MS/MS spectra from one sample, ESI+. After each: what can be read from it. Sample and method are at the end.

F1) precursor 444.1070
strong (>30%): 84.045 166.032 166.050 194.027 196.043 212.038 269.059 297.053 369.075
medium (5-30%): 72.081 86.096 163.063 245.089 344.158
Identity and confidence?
C17H22N3O9S+; most likely C17H21N3O9S as [M+H]+. No structure assigned. Likely class: Carboxylic acids and derivatives. Confidence 0.92. Observed at 500 s.
Annotated peaks: 72.081 C4H10N+ | 84.045 C4H6NO+ | 86.096 C5H12N+ | 163.063 C9H9NO2+• | 166.032 C8H8NOS+ | 166.050 C8H8NO3+ | 194.027 C9H8NO2S+ | 196.043 C9H10NO2S+ | 212.038 C9H10NO3S+ | 245.089 C10H15NO6+• | 269.059 C11H13N2O4S+ | 297.053 C12H13N2O5S+ | 369.075 C15H17N2O7S+

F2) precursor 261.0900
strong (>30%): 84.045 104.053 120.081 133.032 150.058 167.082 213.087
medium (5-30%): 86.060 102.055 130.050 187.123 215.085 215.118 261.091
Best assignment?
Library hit: PyroGlu-Met; C10H16N2O4S; [M+H]+; O=C1CCC(C(=O)NC(CCSC)C(=O)O)N1. No standard was run, so an isomer is possible. Belongs to Carboxylic acids and derivatives. Observed at 501 s.
Annotated peaks: 84.045 C4H6NO+ from *C1CCC(=O)N1 | 102.055 C4H8NO2+ | 104.053 C4H10NS+ | 120.081 C8H10N+ | 130.050 C5H8NO3+ | 133.032 C5H9O2S+ from *C(CCSC)C(=O)O | 150.058 C5H12NO2S+ from *NC(CCSC)C(=O)O | 167.082 C8H11N2O2+ | 213.087 C9H13N2O4+ | 215.085 C9H15N2O2S+ | 261.091 precursor

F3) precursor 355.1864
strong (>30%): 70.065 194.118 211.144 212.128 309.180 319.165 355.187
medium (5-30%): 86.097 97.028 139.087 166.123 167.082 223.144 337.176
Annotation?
C17H27N2O6+; most likely C17H26N2O6 as [M+H]+. No structure assigned. Confidence 0.81. Observed at 501 s.
Annotated peaks: 70.065 C4H8N+ | 86.097 C5H12N+ | 97.028 C5H5O2+ | 139.087 C7H11N2O+ | 166.123 C10H16NO+ | 167.082 C8H11N2O2+ | 194.118 C11H16NO2+ | 211.144 C11H19N2O2+ | 212.128 C11H18NO3+ | 223.144 C12H19N2O2+ | 309.180 C16H25N2O4+ | 319.165 C17H23N2O4+ | 337.176 C17H25N2O5+ | 355.187 precursor
Chance of each structure for C17H26N2O6 [M+H]+: CC(C)CC1C(=O)N2CCCC2C2(O)OC(C(=O)O)(C(C)C)C(=O)N12: 26% | not listed: 74%

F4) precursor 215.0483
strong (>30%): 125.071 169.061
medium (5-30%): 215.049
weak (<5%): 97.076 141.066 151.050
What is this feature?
Tentative composition C8H11N2O3S+. Confidence 0.80. Observed at 503 s.
Annotated peaks: 97.076 C5H9N2+ | 125.071 C6H9N2O+ | 141.066 C6H9N2O2+ | 169.061 C7H9N2O3+ | 215.049 precursor

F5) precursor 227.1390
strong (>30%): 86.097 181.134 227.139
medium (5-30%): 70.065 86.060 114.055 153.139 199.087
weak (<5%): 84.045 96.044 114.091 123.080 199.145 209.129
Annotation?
C11H19N2O3+; most likely C11H18N2O3 as [M+H]+. No structure assigned. Likely class: Carboxylic acids and derivatives. Confidence 0.96. Observed at 503 s.
Annotated peaks: 70.065 C4H8N+ | 84.045 C4H6NO+ | 86.060 C4H8NO+ | 86.097 C5H12N+ | 114.055 C5H8NO2+ | 153.139 C9H17N2+ | 181.134 C10H17N2O+ | 227.139 precursor
Chance of each structure for C11H18N2O3 [M+H]+: CC(C)CC1NC(=O)C2C(O)CCN2C1=O: 27% | cyclo(L-Leu-L-4-Hyp), CC(C)CC1NC(=O)C2CC(O)CN2C1=O: 12% | cyclo(2-Hydroxy-Pro-Leu), CC(C)CC1NC(=O)C2(O)CCCN2C1=O: 9% | CCC(C)C1NC(=O)C2C(O)CCN2C1=O: 6% | CC(C)CC1N=C(O)C2CCC(O)N2C1=O: 6% | not listed: 40%

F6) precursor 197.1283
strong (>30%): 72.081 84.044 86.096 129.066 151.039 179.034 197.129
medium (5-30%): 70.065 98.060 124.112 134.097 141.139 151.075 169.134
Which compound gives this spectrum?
Tentative composition C10H17N2O2+. Confidence 0.86. Observed at 504 s.
Annotated peaks: 70.065 C4H8N+ | 72.081 C4H10N+ | 84.044 C4H6NO+ | 86.096 C5H12N+ | 98.060 C5H8NO+ | 124.112 C8H14N+ | 129.066 C5H9N2O2+ | 134.097 C9H12N+ | 141.139 C8H17N2+ | 151.075 C9H11O2+ | 169.134 C9H17N2O+ | 197.129 precursor

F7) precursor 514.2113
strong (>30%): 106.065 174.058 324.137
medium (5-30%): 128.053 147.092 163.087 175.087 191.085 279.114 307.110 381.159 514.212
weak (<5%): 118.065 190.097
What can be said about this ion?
C25H32N5O5S+; most likely C25H31N5O5S as [M+H]+. No structure assigned. Confidence 0.91. Observed at 504 s.
Annotated peaks: 106.065 C7H8N+ | 118.065 C8H8N+ | 128.053 C6H10NS+ | 147.092 C9H11N2+ | 163.087 C9H11N2O+ | 174.058 C7H12NO2S+ | 175.087 C10H11N2O+ | 190.097 C10H12N3O+ | 191.085 C7H15N2O2S+ | 307.110 C15H19N2O3S+ | 381.159 C17H25N4O4S+ | 514.212 precursor
Chance of each structure for C25H31N5O5S [M+H]+: CC1(C)SC(CNC(=O)C(NC(=O)CNC(=O)C(N)c2ccccc2)c2ccccc2)NC1C(=O)O (in silico): 11% | not listed: 89%

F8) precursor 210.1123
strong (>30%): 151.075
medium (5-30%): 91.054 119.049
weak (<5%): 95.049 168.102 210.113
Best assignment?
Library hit: COc1cc(CCNC(C)=O)ccc1O; C11H15NO3; [M+H]+. Regioisomers cannot be ruled out by MS2. Observed at 505 s.
Annotated peaks: 91.054 C7H7+ benzyl/tropylium | 95.049 C6H7O+ | 119.049 C8H7O+ | 151.075 C9H11O2+ from *CCc1ccc(O)c(OC)c1 | 168.102 C9H14NO2+ | 210.113 precursor

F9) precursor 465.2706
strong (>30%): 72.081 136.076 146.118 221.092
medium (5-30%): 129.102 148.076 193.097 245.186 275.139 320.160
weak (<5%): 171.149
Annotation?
C23H37N4O6+; most likely C23H36N4O6 as [M+H]+. No structure assigned. Likely class: Polypeptides. Confidence 0.99. Observed at 508 s.
Annotated peaks: 72.081 C4H10N+ | 129.102 C6H13N2O+ | 136.076 C8H10NO+ | 146.118 C7H16NO2+ | 148.076 C9H10NO+ | 193.097 C10H13N2O2+ | 221.092 C11H13N2O3+ | 245.186 C12H25N2O3+ | 275.139 C15H19N2O3+ | 320.160 C16H22N3O4+
Chance of each structure for C23H36N4O6 [M+H]+: COC(=O)C(CC(C)C)NC(=O)C(NC(=O)CNC(=O)C(N)Cc1ccc(O)cc1)C(C)C (in silico): 12% | not listed: 88%

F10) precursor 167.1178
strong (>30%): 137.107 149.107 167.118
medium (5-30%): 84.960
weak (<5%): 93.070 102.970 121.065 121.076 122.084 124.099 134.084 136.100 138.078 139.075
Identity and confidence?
The ion is C9H15N2O+. Confidence 0.99. Observed at 508 s.
Annotated peaks: 137.107 C8H13N2+ | 149.107 C9H13N2+ | 167.118 precursor

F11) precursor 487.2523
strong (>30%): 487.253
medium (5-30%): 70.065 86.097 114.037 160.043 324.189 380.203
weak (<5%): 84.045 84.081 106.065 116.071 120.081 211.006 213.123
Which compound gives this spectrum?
C23H36N4NaO6+; most likely C23H36N4O6 as [M+Na]+. No structure assigned. Likely class: Polypeptides. Another ion of the same compound would help confirm this. Confidence 0.91. Observed at 509 s.
Annotated peaks: 70.065 C4H8N+ | 84.045 C4H6NO+ | 84.081 C5H10N+ | 86.097 C5H12N+ | 106.065 C7H8N+ | 116.071 C5H10NO2+ | 120.081 C8H10N+ | 213.123 C10H17N2O3+ | 324.189 C14H27N3NaO4+ | 380.203 C16H29N4NaO5+• | 487.253 precursor

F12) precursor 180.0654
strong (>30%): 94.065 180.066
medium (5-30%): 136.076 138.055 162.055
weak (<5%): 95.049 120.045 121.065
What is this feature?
Neutral formula C9H9NO3 ([M+H]+); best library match 4-Acetamidobenzoic acid, SMILES CC(=O)Nc1ccc(C(=O)O)cc1. (Benzenoids / Benzene and substituted derivatives). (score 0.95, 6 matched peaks). Observed at 511 s.
Annotated peaks: 94.065 C6H8N+ | 120.045 C7H6NO+ | 136.076 C8H10NO+ | 138.055 C7H8NO2+ | 162.055 C9H8NO2+ | 180.066 precursor

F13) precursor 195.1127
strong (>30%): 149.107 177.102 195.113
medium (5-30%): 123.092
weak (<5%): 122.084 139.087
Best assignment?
The ion is C10H15N2O2+. Confidence 0.99. Observed at 513 s.
Annotated peaks: 123.092 C7H11N2+ | 149.107 C9H13N2+ | 177.102 C10H13N2O+ | 195.113 precursor
Chance of each structure for C10H14N2O2 [M+H]+: 3-ethyl-4-(1H-imidazol-5-ylmethyl)oxolan-2-one, CCC1C(=O)OCC1Cc1cnc[nH]1: 11% | Laccarin, CC(O)=C1C(O)=NC2C1=NCCC2C: 7% | 3-(4,5,6,7-tetrahydro-1H-benzimidazol-2-yl)propanoic acid, O=C(O)CCc1nc2c([nH]1)CCCC2: 4% | not listed: 78%

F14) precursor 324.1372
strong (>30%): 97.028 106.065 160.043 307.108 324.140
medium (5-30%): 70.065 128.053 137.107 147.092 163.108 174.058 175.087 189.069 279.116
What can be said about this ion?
The ion is C15H22N3O3S+. Likely class: Carboxylic acids and derivatives. Confidence 1.00. Observed at 514 s.
Annotated peaks: 70.065 C4H8N+ | 97.028 C5H5O2+ | 106.065 C7H8N+ | 128.053 C6H10NS+ | 137.107 C8H13N2+ | 147.092 C9H11N2+ | 160.043 C6H10NO2S+ | 163.108 C6H15N2O3+ | 174.058 C7H12NO2S+ | 175.087 C10H11N2O+ | 189.069 C7H13N2O2S+ | 279.116 C14H19N2O2S+ | 324.140 precursor

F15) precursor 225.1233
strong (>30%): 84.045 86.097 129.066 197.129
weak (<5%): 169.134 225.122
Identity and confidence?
The ion is C11H17N2O3+. Likely class: Carboxylic acids and derivatives. Confidence 1.00. Observed at 514 s.
Annotated peaks: 84.045 C4H6NO+ | 86.097 C5H12N+ | 129.066 C5H9N2O2+ | 169.134 C9H17N2O+ | 197.129 C10H17N2O2+ | 225.122 precursor
Chance of each structure: Pyroglutamylleucine, CC(C)CC(NC(=O)C1CCC(=O)N1)C(=O)O as [M+H-H2O]+: 14% | CC(C)CC1NC(=O)C(CCC(=O)O)NC1=O as [M+H-H2O]+: 13% | CC(C)CC1NC(=O)C2CC(=O)CN2C1=O as [M+H]+ (in silico): 3% | not listed: 70%

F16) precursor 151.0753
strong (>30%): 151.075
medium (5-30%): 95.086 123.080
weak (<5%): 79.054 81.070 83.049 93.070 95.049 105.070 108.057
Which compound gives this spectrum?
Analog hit: 4-Methylcatechol | Cc1ccc(O)c(O)c1 | [M+H]+ | delta +26.0157 | +C2H2. Ion C9H11O2+, neutral C9H10O2. Likely change: C2H2 more (two carbons and a double bond). Treat the relationship as a lead only. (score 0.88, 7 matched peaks). Observed at 516 s.
Annotated peaks: 79.054 C6H7+ | 81.070 C6H9+ | 83.049 C5H7O+ | 93.070 C7H9+ | 95.049 C6H7O+ | 95.086 C7H11+ | 105.070 C8H9+ | 123.080 C8H11O+ | 151.075 precursor

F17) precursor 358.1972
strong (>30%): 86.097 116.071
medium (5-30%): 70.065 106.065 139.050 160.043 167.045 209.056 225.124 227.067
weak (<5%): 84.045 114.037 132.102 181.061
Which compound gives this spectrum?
C16H28N3O6+; most likely C16H27N3O6 as [M+H]+. No structure assigned. Likely class: Carboxylic acids and derivatives. Confidence 0.93. Observed at 516 s.
Annotated peaks: 70.065 C4H8N+ | 84.045 C4H6NO+ | 86.097 C5H12N+ | 106.065 C7H8N+ | 116.071 C5H10NO2+ | 139.050 C6H7N2O2+ | 167.045 C7H7N2O3+ | 225.124 C11H17N2O3+ | 227.067 C9H11N2O5+
Chance of each structure for C16H27N3O6 [M+H]+: CCC(C)C(NC(=O)C(CO)NC(C)=O)C(=O)N1CCCC1C(=O)O (in silico): 12% | not listed: 88%

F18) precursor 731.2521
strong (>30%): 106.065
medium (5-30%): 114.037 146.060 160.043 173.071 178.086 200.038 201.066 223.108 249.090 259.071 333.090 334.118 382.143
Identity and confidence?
C33H43N6O9S2+; most likely C33H42N6O9S2 as [M+H]+. No structure assigned. Likely class: Carboxylic acids and derivatives. Confidence 0.91. Observed at 521 s.
Annotated peaks: 106.065 C7H8N+ | 114.037 C5H8NS+ | 146.060 C9H8NO+ | 160.043 C6H10NO2S+ | 173.071 C10H9N2O+ | 178.086 C10H12NO2+ | 200.038 C8H10NO3S+ | 223.108 C11H15N2O3+
Chance of each structure for C33H42N6O9S2 [M+H]+: COC(=O)C(NC(=O)C(NC(=O)C(NC(=O)C(N)c1ccccc1)C1NC(C(=O)O)C(C)(C)S1)c1ccccc1)C1NC(C(=O)O)C(C)(C)S1 (in silico): 15% | not listed: 85%

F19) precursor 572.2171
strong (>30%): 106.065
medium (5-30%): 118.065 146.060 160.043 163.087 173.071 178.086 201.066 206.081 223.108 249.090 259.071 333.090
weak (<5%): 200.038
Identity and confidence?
C27H34N5O7S+; most likely C27H33N5O7S as [M+H]+. No structure assigned. Confidence 0.94. Observed at 523 s.
Annotated peaks: 106.065 C7H8N+ | 118.065 C8H8N+ | 146.060 C9H8NO+ | 160.043 C6H10NO2S+ | 163.087 C9H11N2O+ | 173.071 C10H9N2O+ | 178.086 C10H12NO2+ | 200.038 C8H10NO3S+ | 206.081 C11H12NO3+ | 223.108 C11H15N2O3+

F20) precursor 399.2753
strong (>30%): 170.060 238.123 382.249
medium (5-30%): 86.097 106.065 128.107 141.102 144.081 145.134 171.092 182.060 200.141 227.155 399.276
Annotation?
C23H35N4O2+; most likely C23H34N4O2 as [M+H]+. No structure assigned. Likely class: Carboxylic acids and derivatives. Confidence 0.98. Observed at 524 s.
Annotated peaks: 86.097 C5H12N+ | 106.065 C7H8N+ | 128.107 C7H14NO+ | 141.102 C7H13N2O+ | 144.081 C10H10N+ | 145.134 C7H17N2O+ | 170.060 C11H8NO+ | 171.092 C11H11N2+ | 182.060 C12H8NO+ | 227.155 C15H19N2+ | 238.123 C16H16NO+ | 382.249 C23H32N3O2+ | 399.276 precursor
Chance of each structure for C23H34N4O2 [M+H]+: CC(=O)NCCCCCNC(=O)C1Cc2c[nH]c3cccc(c23)C(CC(C)C)N1 (in silico): 14% | not listed: 86%

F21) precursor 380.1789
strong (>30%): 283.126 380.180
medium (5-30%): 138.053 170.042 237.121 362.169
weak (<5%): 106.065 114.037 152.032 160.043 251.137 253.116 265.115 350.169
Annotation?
C16H27N3NaO6+; most likely C16H27N3O6 as [M+Na]+. No structure assigned. Likely class: Carboxylic acids and derivatives. Confidence 0.96. Observed at 524 s.
Annotated peaks: 106.065 C7H8N+ | 138.053 C5H9NNaO2+ | 152.032 C5H7NNaO3+ | 170.042 C5H9NNaO4+ | 237.121 C10H18N2NaO3+ | 251.137 C11H20N2NaO3+ | 253.116 C10H18N2NaO4+ | 265.115 C11H18N2NaO4+ | 283.126 C11H20N2NaO5+ | 350.169 C15H25N3NaO5+ | 362.169 C16H25N3NaO5+ | 380.180 precursor

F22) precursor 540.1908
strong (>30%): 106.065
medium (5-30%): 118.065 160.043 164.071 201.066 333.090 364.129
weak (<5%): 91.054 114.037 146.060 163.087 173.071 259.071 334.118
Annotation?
C26H30N5O6S+; most likely C26H29N5O6S as [M+H]+. No structure assigned. Likely class: Peptidomimetics. Confidence 0.97. Observed at 525 s.
Annotated peaks: 106.065 C7H8N+ | 114.037 C5H8NS+ | 118.065 C8H8N+ | 146.060 C9H8NO+ | 160.043 C6H10NO2S+ | 164.071 C9H10NO2+ | 173.071 C10H9N2O+

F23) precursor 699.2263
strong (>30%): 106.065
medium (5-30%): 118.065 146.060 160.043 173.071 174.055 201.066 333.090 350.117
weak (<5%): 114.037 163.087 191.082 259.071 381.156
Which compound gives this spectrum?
C32H39N6O8S2+; most likely C32H38N6O8S2 as [M+H]+. No structure assigned. Likely class: Peptidomimetics. Confidence 0.89. Observed at 525 s.
Annotated peaks: 106.065 C7H8N+ | 114.037 C5H8NS+ | 118.065 C8H8N+ | 146.060 C9H8NO+ | 160.043 C6H10NO2S+ | 163.087 C9H11N2O+ | 173.071 C10H9N2O+ | 174.055 C10H8NO2+
Chance of each structure: CC1(C)SC(C(NC(=O)C(N)c2ccccc2)C(=O)NC(C(=O)NC2C(=O)N3C2SC(C)(C)C3C(=O)O)c2ccccc2)NC1C(=O)O as [M+H]+: 47% | Ampicillin, CC1(C)SC2C(NC(=O)C(N)c3ccccc3)C(=O)N2C1C(=O)O as [2M+H]+: 20% | not listed: 33%

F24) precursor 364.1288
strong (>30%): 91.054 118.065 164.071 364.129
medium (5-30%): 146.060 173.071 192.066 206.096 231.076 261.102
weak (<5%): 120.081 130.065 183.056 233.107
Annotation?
The ion is C20H18N3O4+. Confidence 0.91. Observed at 526 s.
Annotated peaks: 91.054 C7H7+ | 118.065 C8H8N+ | 146.060 C9H8NO+ | 164.071 C9H10NO2+ | 173.071 C10H9N2O+ | 192.066 C10H10NO3+ | 206.096 C15H12N+ | 231.076 C12H11N2O3+ | 233.107 C16H13N2+ | 261.102 C17H13N2O+ | 364.129 precursor

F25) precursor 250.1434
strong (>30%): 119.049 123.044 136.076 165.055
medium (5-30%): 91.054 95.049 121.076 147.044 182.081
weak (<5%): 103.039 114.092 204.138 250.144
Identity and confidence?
The ion is C14H20NO3+. Likely class: Carboxylic acids and derivatives. Confidence 1.00. Observed at 526 s.
Annotated peaks: 91.054 C7H7+ | 95.049 C6H7O+ | 119.049 C8H7O+ | 123.044 C7H7O2+ | 136.076 C8H10NO+ | 147.044 C9H7O2+ | 165.055 C9H9O3+ | 182.081 C9H12NO3+ | 250.144 precursor

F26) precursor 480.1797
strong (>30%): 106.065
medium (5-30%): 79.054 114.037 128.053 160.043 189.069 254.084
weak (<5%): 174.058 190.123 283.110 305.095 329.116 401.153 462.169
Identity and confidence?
C22H30N3O7S+; most likely C22H29N3O7S as [M+H]+. No structure assigned. Confidence 0.97. Observed at 526 s.
Annotated peaks: 79.054 C6H7+ | 106.065 C7H8N+ | 114.037 C5H8NS+ | 128.053 C6H10NS+ | 160.043 C6H10NO2S+ | 254.084 C12H16NO3S+ | 305.095 C15H17N2O3S+ | 329.116 C14H21N2O5S+ | 462.169 C22H28N3O6S+

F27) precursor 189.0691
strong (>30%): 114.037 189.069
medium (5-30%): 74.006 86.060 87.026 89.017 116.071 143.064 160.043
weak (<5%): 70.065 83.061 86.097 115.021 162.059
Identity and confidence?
The ion is C7H13N2O2S+. Likely class: Carboxylic acids and derivatives. Confidence 1.00. Observed at 528 s.
Annotated peaks: 70.065 C4H8N+ | 74.006 C2H4NS+ | 83.061 C4H7N2+ | 86.060 C4H8NO+ | 86.097 C5H12N+ | 87.026 C4H7S+ | 89.017 C2H5N2S+ | 114.037 C5H8NS+ | 115.021 C5H7OS+ | 116.071 C5H10NO2+ | 143.064 C6H11N2S+ | 160.043 C6H10NO2S+ | 162.059 C6H12NO2S+ | 189.069 precursor

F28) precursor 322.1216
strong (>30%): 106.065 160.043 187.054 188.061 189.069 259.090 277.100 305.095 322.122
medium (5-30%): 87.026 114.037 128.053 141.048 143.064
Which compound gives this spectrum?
Formula C15H19N3O3S ([M+H]+), rings plus double bonds: 8. No structure assigned. Observed at 528 s.
Annotated peaks: 87.026 C4H7S+ | 106.065 C7H8N+ | 114.037 C5H8NS+ | 128.053 C6H10NS+ | 141.048 C6H9N2S+ | 143.064 C6H11N2S+ | 160.043 C6H10NO2S+ | 187.054 C7H11N2O2S+ | 189.069 C7H13N2O2S+ | 259.090 C14H15N2OS+ | 277.100 C14H17N2O2S+ | 305.095 C15H17N2O3S+ | 322.122 precursor

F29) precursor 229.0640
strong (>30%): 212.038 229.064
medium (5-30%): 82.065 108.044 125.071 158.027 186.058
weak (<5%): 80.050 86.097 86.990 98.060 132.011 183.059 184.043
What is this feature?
The ion is C9H13N2O3S+. Likely class: Carboxylic acids and derivatives. Confidence 0.99. Observed at 533 s.
Annotated peaks: 82.065 C5H8N+ | 108.044 C6H6NO+ | 125.071 C6H9N2O+ | 158.027 C6H8NO2S+ | 186.058 C8H12NO2S+ | 212.038 C9H10NO3S+ | 229.064 precursor

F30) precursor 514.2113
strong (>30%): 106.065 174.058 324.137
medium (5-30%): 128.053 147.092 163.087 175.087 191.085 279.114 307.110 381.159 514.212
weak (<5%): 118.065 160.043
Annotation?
C25H32N5O5S+; most likely C25H31N5O5S as [M+H]+. No structure assigned. Confidence 0.91. Observed at 534 s.
Annotated peaks: 106.065 C7H8N+ | 118.065 C8H8N+ | 128.053 C6H10NS+ | 147.092 C9H11N2+ | 160.043 C6H10NO2S+ | 163.087 C9H11N2O+ | 174.058 C7H12NO2S+ | 175.087 C10H11N2O+ | 191.085 C7H15N2O2S+ | 307.110 C15H19N2O3S+ | 381.159 C17H25N4O4S+ | 514.212 precursor
Chance of each structure for C25H31N5O5S [M+H]+: CC1(C)SC(CNC(=O)C(NC(=O)CNC(=O)C(N)c2ccccc2)c2ccccc2)NC1C(=O)O (in silico): 11% | not listed: 89%

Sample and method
Species: Ampelomyces
MS platform: Q Exactive
Extract: methanol-water (1:1)
Time: 1 month
Method: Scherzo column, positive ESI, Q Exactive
Material: fungal Filtrate
Study: Tomato Endophyte Positive Mode
Repository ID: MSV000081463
